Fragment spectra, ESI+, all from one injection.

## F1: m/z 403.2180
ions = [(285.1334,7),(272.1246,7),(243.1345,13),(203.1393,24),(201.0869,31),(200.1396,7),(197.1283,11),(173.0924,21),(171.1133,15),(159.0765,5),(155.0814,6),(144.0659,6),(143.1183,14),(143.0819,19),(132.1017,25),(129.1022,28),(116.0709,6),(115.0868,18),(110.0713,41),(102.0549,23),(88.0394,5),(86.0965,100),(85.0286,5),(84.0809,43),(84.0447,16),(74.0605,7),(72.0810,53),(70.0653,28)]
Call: Ion C17H31N4O7+, likely [M+H]+ of C17H30N4O7; structure open. Likely class: Polypeptides. Confidence 0.93. Eluted at 1.1 min.
Fragment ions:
  70.0653: C4H8N+
  72.0810: C4H10N+
  74.0605: C3H8NO+
  84.0447: C4H6NO+
  84.0809: C5H10N+
  85.0286: C4H5O2+
  86.0965: C5H12N+
  88.0394: C3H6NO2+
  102.0549: C4H8NO2+
  110.0713: C5H8N3+
  115.0868: C5H11N2O+
  116.0709: C5H10NO2+
  129.1022: C6H13N2O+
  132.1017: C6H14NO2+
  143.0819: C6H11N2O2+
  143.1183: C7H15N2O+
  144.0659: C6H10NO3+
  155.0814: C7H11N2O2+
  159.0765: C6H11N2O3+
  171.1133: C8H15N2O2+
  173.0924: C7H13N2O3+
  197.1283: C10H17N2O2+
  200.1396: C9H18N3O2+
  201.0869: C8H13N2O4+
  203.1393: C9H19N2O3+
  243.1345: C11H19N2O4+
  272.1246: C11H18N3O5+

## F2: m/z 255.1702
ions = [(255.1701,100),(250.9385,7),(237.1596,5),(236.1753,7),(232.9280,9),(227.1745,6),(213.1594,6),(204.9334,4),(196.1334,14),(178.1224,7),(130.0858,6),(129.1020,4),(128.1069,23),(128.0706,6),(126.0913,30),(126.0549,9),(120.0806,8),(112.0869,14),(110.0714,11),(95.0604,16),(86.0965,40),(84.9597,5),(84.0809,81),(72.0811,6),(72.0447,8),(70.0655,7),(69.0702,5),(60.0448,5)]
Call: Ion C13H23N2O3+, likely [M+H]+ of C13H22N2O3; structure open. Confidence 0.79. Eluted at 1.1 min.
Fragment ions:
  60.0448: C2H6NO+
  69.0702: C5H9+
  70.0655: C4H8N+
  72.0447: C3H6NO+
  72.0811: C4H10N+
  84.0809: C5H10N+
  86.0965: C5H12N+
  95.0604: C5H7N2+
  120.0806: C8H10N+
  126.0549: C6H8NO2+
  126.0913: C7H12NO+
  128.0706: C6H10NO2+
  128.1069: C7H14NO+
  129.1020: C6H13N2O+
  130.0858: C6H12NO2+
  178.1224: C11H16NO+ (C2H7NO2 lost)
  196.1334: C11H18NO2+ (C2H5NO lost)
  213.1594: C11H21N2O2+ (C2H2O lost)
  227.1745: C12H23N2O2+ (CO lost)
  237.1596: C13H21N2O2+ (H2O lost)
  255.1701: precursor

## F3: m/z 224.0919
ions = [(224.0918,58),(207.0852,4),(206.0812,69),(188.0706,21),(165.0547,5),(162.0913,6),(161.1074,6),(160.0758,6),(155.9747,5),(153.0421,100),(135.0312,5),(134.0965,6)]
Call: Ion C11H14NO4+, likely [M+H]+ of C11H13NO4; structure open. Confidence 0.97. Eluted at 1.1 min.
Fragment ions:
  134.0965: C9H12N+ (C2H2O4 lost)
  153.0421: C7H7NO3+•
  160.0758: C10H10NO+ (CH2O2 + H2O lost)
  162.0913: C10H12NO+ (CH2O3 lost)
  165.0547: C9H9O3+ (C2H5NO lost)
  188.0706: C11H10NO2+ (2 H2O lost)
  206.0812: C11H12NO3+ (H2O lost)
  224.0918: precursor

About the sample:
Sample origin: Homo sapiens
MS platform: Q Exactive
Preparation in this study: Stool (about 30 mg) extracted; C18 reversed-phase LC-MS/MS, positive mode, Q Exactive; 5 µL injection.
Clinical group: inflammatory bowel disease
Material: feces
Method: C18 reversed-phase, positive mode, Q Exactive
Dataset: SEED - Hyperbaric
